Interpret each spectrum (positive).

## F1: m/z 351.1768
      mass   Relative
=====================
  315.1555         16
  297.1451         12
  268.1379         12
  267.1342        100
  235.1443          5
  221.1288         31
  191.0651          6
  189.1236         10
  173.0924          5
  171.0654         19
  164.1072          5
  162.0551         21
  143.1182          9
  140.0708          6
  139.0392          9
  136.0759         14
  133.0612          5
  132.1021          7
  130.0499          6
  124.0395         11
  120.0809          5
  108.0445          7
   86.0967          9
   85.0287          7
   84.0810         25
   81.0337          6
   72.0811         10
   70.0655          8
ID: Tentative composition C14H27N2O8+. Retention 39 s.
Peak assignments: m/z 70.0655 C4H8N+; m/z 72.0811 C4H10N+; m/z 81.0337 C5H5O+; m/z 84.0810 C5H10N+; m/z 85.0287 C4H5O2+; m/z 86.0967 C5H12N+; m/z 108.0445 C6H6NO+; m/z 120.0809 C8H10N+; m/z 124.0395 C6H6NO2+; m/z 130.0499 C5H8NO3+; m/z 132.1021 C6H14NO2+; m/z 133.0612 C4H9N2O3+; m/z 136.0759 C8H10NO+; m/z 139.0392 C7H7O3+; m/z 140.0708 C7H10NO2+; m/z 143.1182 C7H15N2O+; m/z 162.0551 C9H8NO2+; m/z 164.1072 C10H14NO+; m/z 171.0654 C8H11O4+; m/z 173.0924 C7H13N2O3+; m/z 189.1236 C8H17N2O3+; m/z 221.1288 C12H17N2O2+; m/z 235.1443 C13H19N2O2+; m/z 267.1342 C13H19N2O4+ (loss of CH8O4); m/z 297.1451 C14H21N2O5+ (loss of 3 H2O); m/z 315.1555 C14H23N2O6+ (loss of 2 H2O)

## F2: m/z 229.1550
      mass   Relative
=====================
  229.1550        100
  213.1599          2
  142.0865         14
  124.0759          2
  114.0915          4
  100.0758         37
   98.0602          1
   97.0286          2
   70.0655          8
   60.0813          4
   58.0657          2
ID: Ion formula C11H21N2O3+; adduct and structure open. Retention 16 s.
Peak assignments: m/z 58.0657 C3H8N+; m/z 60.0813 C3H10N+; m/z 70.0655 C4H8N+; m/z 97.0286 C5H5O2+; m/z 100.0758 C5H10NO+; m/z 114.0915 C6H12NO+; m/z 124.0759 C7H10NO+; m/z 142.0865 C7H12NO2+ (loss of C4H9NO); m/z 229.1550 C11H21N2O3+ precursor
Chance of each structure: Tmap, CC(C(=O)N1CCCC1C(=O)[O-])[N+](C)(C)C as [M]+: 0.23; C[N+](C)(C)CCC(=O)N1CCCC1C(=O)O as [M]+ (in silico): 0.03; none of these: 0.74

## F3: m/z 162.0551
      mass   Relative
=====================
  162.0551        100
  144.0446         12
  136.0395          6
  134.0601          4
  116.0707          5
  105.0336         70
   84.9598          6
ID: Ion formula C9H8NO2+; adduct and structure open. Retention 47 s.
Peak assignments: m/z 105.0336 C7H5O+ (loss of C2H3NO); m/z 134.0601 C8H8NO+ (loss of CO); m/z 136.0395 C7H6NO2+ (loss of C2H2); m/z 144.0446 C9H6NO+ (loss of H2O); m/z 162.0551 C9H8NO2+ precursor

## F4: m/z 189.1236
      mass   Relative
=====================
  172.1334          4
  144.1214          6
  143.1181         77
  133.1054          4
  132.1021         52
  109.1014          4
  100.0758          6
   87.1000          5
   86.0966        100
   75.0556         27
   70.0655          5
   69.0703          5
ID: C8H17N2O3+; most likely C8H16N2O3 as [M+H]+. No structure assigned. Likely class: Carboxylic acids and derivatives. Retention 33 s.
Peak assignments: m/z 69.0703 C5H9+; m/z 70.0655 C4H8N+; m/z 75.0556 C2H7N2O+; m/z 86.0966 C5H12N+; m/z 100.0758 C5H10NO+ (loss of C3H7NO2); m/z 132.1021 C6H14NO2+ (loss of C2H3NO); m/z 143.1181 C7H15N2O+ (loss of CH2O2)
Chance of each structure for C8H16N2O3 [M+H]+: Gly-Ile, CCC(C)C(NC(=O)CN)C(=O)O: 0.15; Gly-Leu, CC(C)CC(NC(=O)CN)C(=O)O: 0.12; none of these: 0.73

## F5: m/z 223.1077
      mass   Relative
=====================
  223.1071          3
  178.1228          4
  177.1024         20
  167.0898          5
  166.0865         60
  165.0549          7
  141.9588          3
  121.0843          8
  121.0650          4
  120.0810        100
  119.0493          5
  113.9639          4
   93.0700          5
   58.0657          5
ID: Neutral formula C11H14N2O3 ([M+H]+); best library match Glycyl-L-phenylalanine, SMILES NCC(=O)NC(Cc1ccccc1)C(=O)O. Retention 55 s.
Peak assignments: m/z 58.0657 C3H8N+; m/z 93.0700 C7H9+ (*Cc1ccccc1); m/z 119.0493 C8H7O+; m/z 120.0810 C8H10N+ phenylalanine immonium; m/z 121.0650 C8H9O+; m/z 165.0549 C9H9O3+ (loss of C2H6N2); m/z 166.0865 C9H12NO2+ (*NC(Cc1ccccc1)C(=O)O); m/z 177.1024 C10H13N2O+ (loss of CH2O2); m/z 223.1071 C11H15N2O3+ precursor

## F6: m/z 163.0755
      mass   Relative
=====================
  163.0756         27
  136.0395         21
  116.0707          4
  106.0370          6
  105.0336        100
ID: Ion formula C10H11O2+; adduct and structure open. Retention 49 s.
Peak assignments: m/z 105.0336 C7H5O+ (loss of C3H6O); m/z 163.0756 C10H11O2+ precursor
Chance of each structure for C10H10O2 [M+H]+: Benzoylacetone, CC(=O)CC(=O)c1ccccc1: 0.29; Allyl benzoate, C=CCOC(=O)c1ccccc1: 0.10; none of these: 0.61

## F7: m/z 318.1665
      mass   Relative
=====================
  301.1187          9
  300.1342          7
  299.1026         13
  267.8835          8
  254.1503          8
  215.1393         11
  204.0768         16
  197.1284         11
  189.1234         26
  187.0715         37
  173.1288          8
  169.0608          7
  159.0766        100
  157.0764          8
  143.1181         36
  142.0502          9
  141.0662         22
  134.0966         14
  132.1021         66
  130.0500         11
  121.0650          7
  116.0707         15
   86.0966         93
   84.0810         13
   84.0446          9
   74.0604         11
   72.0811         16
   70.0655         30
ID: C13H24N3O6+; most likely C13H23N3O6 as [M+H]+. No structure assigned. Retention 56 s.
Peak assignments: m/z 70.0655 C4H8N+; m/z 72.0811 C4H10N+; m/z 74.0604 C3H8NO+; m/z 84.0446 C4H6NO+; m/z 84.0810 C5H10N+; m/z 86.0966 C5H12N+; m/z 116.0707 C5H10NO2+; m/z 121.0650 C8H9O+; m/z 130.0500 C5H8NO3+; m/z 132.1021 C6H14NO2+; m/z 134.0966 C9H12N+; m/z 141.0662 C6H9N2O2+; m/z 142.0502 C6H8NO3+; m/z 143.1181 C7H15N2O+; m/z 157.0764 C10H9N2+; m/z 159.0766 C6H11N2O3+; m/z 169.0608 C7H9N2O3+; m/z 173.1288 C8H17N2O2+; m/z 187.0715 C7H11N2O4+; m/z 189.1234 C8H17N2O3+; m/z 197.1284 C10H17N2O2+; m/z 204.0768 C10H10N3O2+; m/z 215.1393 C10H19N2O3+; m/z 254.1503 C12H20N3O3+ (loss of CH2O2 + H2O)

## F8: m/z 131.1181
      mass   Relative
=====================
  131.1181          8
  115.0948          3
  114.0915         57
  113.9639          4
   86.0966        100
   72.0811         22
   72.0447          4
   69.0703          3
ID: Ion formula C6H15N2O+; adduct and structure open. May be an in-source fragment. Retention 28 s.
Peak assignments: m/z 72.0447 C3H6NO+ (loss of C3H9N); m/z 72.0811 C4H10N+ (loss of C2H5NO); m/z 86.0966 C5H12N+ (loss of CH3NO); m/z 114.0915 C6H12NO+ (loss of NH3); m/z 131.1181 C6H15N2O+ precursor

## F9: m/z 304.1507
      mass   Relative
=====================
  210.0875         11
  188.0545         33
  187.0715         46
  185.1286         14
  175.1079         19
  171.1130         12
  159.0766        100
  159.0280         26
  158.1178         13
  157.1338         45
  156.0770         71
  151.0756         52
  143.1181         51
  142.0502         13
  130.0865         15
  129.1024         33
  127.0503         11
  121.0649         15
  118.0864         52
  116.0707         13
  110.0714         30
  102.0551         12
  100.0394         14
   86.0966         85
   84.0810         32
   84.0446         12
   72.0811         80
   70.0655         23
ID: C12H22N3O6+; most likely C12H21N3O6 as [M+H]+. No structure assigned. Retention 29 s.
Peak assignments: m/z 70.0655 C4H8N+; m/z 72.0811 C4H10N+; m/z 84.0446 C4H6NO+; m/z 84.0810 C5H10N+; m/z 86.0966 C5H12N+; m/z 100.0394 C4H6NO2+; m/z 102.0551 C4H8NO2+; m/z 110.0714 C5H8N3+; m/z 116.0707 C5H10NO2+; m/z 118.0864 C5H12NO2+; m/z 121.0649 C8H9O+; m/z 127.0503 C5H7N2O2+; m/z 129.1024 C6H13N2O+; m/z 130.0865 C6H12NO2+; m/z 142.0502 C6H8NO3+; m/z 143.1181 C7H15N2O+; m/z 151.0756 C9H11O2+; m/z 156.0770 C6H10N3O2+; m/z 157.1338 C8H17N2O+; m/z 158.1178 C8H16NO2+; m/z 159.0280 C4H5N3O4+•; m/z 159.0766 C6H11N2O3+; m/z 171.1130 C8H15N2O2+; m/z 175.1079 C7H15N2O3+; m/z 185.1286 C9H17N2O2+; m/z 187.0715 C7H11N2O4+; m/z 210.0875 C9H12N3O3+ (loss of C3H10O3)

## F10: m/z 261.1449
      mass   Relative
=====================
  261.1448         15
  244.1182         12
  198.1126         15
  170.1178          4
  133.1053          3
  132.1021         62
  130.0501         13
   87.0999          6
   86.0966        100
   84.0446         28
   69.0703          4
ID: [M+H]+ of gamma-Glutamylleucine (C11H20N2O5); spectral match. CC(C)CC(N=C(O)CCC(N)C(=O)O)C(=O)O A positional isomer or stereoisomer could give the same spectrum. Retention 57 s.
Peak assignments: m/z 84.0446 C4H6NO+; m/z 86.0966 C5H12N+; m/z 130.0501 C5H8NO3+; m/z 132.1021 C6H14NO2+; m/z 170.1178 C9H16NO2+ (loss of C2H5NO3); m/z 198.1126 C10H16NO3+ (loss of CH5NO2); m/z 244.1182 C11H18NO5+ (loss of NH3); m/z 261.1448 C11H21N2O5+ precursor

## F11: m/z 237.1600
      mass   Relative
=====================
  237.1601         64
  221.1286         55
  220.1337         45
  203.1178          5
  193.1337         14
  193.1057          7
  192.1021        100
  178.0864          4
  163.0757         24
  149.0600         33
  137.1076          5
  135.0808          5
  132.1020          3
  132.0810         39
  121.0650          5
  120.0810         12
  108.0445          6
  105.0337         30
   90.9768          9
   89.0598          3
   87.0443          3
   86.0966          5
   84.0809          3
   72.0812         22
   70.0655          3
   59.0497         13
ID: Ion formula C13H21N2O2+; adduct and structure open. Retention 55 s.
Peak assignments: m/z 59.0497 C3H7O+; m/z 72.0812 C4H10N+; m/z 86.0966 C5H12N+; m/z 105.0337 C7H5O+; m/z 108.0445 C6H6NO+; m/z 120.0810 C8H10N+; m/z 121.0650 C8H9O+; m/z 132.0810 C9H10N+; m/z 135.0808 C9H11O+; m/z 137.1076 C8H13N2+; m/z 149.0600 C9H9O2+ (loss of C4H12N2); m/z 163.0757 C10H11O2+ (loss of C3H10N2); m/z 192.1021 C11H14NO2+ (loss of C2H7N); m/z 193.1337 C11H17N2O+ (loss of C2H4O); m/z 203.1178 C12H15N2O+ (loss of CH6O); m/z 220.1337 C13H18NO2+ (loss of NH3); m/z 221.1286 C12H17N2O2+ (loss of CH4); m/z 237.1601 C13H21N2O2+ precursor

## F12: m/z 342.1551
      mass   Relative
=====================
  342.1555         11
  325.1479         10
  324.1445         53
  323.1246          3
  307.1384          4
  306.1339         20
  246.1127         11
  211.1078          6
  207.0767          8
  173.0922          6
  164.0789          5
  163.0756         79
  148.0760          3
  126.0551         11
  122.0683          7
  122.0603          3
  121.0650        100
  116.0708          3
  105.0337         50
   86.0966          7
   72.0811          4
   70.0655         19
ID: C16H24NO7+; most likely C16H23NO7 as [M+H]+. No structure assigned. Retention 56 s.
Peak assignments: m/z 70.0655 C4H8N+; m/z 86.0966 C5H12N+; m/z 105.0337 C7H5O+; m/z 121.0650 C8H9O+; m/z 126.0551 C6H8NO2+; m/z 163.0756 C10H11O2+; m/z 246.1127 C14H16NO3+ (loss of C2H8O4); m/z 306.1339 C16H20NO5+ (loss of 2 H2O); m/z 324.1445 C16H22NO6+ (loss of H2O); m/z 342.1555 C16H24NO7+ precursor

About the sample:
Sample origin: Mus musculus
Acquired on: Q Exactive
Material: feces
Method: C18 positive mode DDA Q Exactive
Dataset: Maternal Infant Mouse Antibiotics
